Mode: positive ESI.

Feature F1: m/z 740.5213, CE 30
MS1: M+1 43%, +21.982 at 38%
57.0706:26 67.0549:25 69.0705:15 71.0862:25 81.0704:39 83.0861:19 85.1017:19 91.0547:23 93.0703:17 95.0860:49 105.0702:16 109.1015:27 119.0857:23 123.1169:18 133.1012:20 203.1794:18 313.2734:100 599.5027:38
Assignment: PE 36:4, C41H74NO8P, [M+H]+; phosphatidylethanolamine by its class-specific fragments. Retention time: 0.9 min.
Peak assignments: m/z 57.0706 C4H9+ | m/z 67.0549 C5H7+ | m/z 69.0705 C5H9+ | m/z 71.0862 C5H11+ | m/z 81.0704 C6H9+ | m/z 83.0861 C6H11+ | m/z 85.1017 C6H13+ | m/z 91.0547 C7H7+ | m/z 93.0703 C7H9+ | m/z 95.0860 C7H11+ | m/z 105.0702 C8H9+ | m/z 109.1015 C8H13+ | m/z 119.0857 C9H11+ | m/z 123.1169 C9H15+ | m/z 133.1012 C10H13+ | m/z 203.1794 C15H23+ | m/z 313.2734 C19H37O3+ | m/z 599.5027 C39H67O4+

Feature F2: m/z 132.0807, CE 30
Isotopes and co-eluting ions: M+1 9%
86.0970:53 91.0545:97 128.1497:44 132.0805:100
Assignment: Ion formula C9H10N+; adduct and structure open. Estimated probability 1.00. Retention time: 0.9 min.
Peak assignments: m/z 91.0545 C7H7+ (loss of C2H3N) | m/z 132.0805 C9H10N+ precursor

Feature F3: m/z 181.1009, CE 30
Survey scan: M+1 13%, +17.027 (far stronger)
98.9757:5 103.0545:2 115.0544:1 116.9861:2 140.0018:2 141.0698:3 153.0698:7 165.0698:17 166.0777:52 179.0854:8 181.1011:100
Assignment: Ion formula C14H13+; adduct and structure open. Estimated probability 1.00. Retention time: 0.9 min.
Peak assignments: m/z 141.0698 C11H9+ (loss of C3H4) | m/z 153.0698 C12H9+ (loss of C2H4) | m/z 165.0698 C13H9+ (loss of CH4) | m/z 166.0777 C13H10+• | m/z 181.1011 C14H13+ precursor

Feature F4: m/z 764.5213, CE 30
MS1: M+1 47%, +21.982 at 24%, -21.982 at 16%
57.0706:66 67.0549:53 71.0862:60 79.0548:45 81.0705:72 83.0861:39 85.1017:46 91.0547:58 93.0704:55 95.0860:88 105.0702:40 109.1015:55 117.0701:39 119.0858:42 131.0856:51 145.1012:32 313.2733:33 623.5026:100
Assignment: Lipid: PE 38:6 (C43H74NO8P, [M+H]+). Retention time: 0.9 min.
Peak assignments: m/z 57.0706 C4H9+ | m/z 67.0549 C5H7+ | m/z 71.0862 C5H11+ | m/z 79.0548 C6H7+ | m/z 81.0705 C6H9+ | m/z 83.0861 C6H11+ | m/z 85.1017 C6H13+ | m/z 91.0547 C7H7+ | m/z 93.0704 C7H9+ | m/z 95.0860 C7H11+ | m/z 105.0702 C8H9+ | m/z 109.1015 C8H13+ | m/z 117.0701 C9H9+ | m/z 119.0858 C9H11+ | m/z 131.0856 C10H11+ | m/z 145.1012 C11H13+ | m/z 313.2733 C19H37O3+

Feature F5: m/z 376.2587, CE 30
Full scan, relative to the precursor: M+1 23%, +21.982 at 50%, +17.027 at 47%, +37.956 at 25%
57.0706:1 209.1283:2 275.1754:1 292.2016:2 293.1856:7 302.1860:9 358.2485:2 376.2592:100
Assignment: Ion formula C21H34N3O3+; adduct and structure open. Class: Benzene and substituted derivatives. Estimated probability 0.93. Retention time: 0.9 min.
Peak assignments: m/z 57.0706 C4H9+ | m/z 209.1283 C11H17N2O2+ | m/z 275.1754 C16H23N2O2+ | m/z 292.2016 C16H26N3O2+ (loss of C5H8O) | m/z 293.1856 C16H25N2O3+ (loss of C5H9N) | m/z 302.1860 C17H24N3O2+ (loss of C4H10O) | m/z 358.2485 C21H32N3O2+ (loss of H2O) | m/z 376.2592 C21H34N3O3+ precursor

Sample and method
Sample origin: Mus musculus
Mass spectrometer: Thermo Q Exactive HF-X Orbitrap
Sample: genotype: hepatic Pptc7 knockout; treatment: fasting 18 h; extract: acetonitrile/methanol/water 4/4/2; material: Liver; method: HILIC positive mode; chromatography: HILIC; Merck ZIC-HILIC (2.1x100 mm, 3.5 μm)
Project: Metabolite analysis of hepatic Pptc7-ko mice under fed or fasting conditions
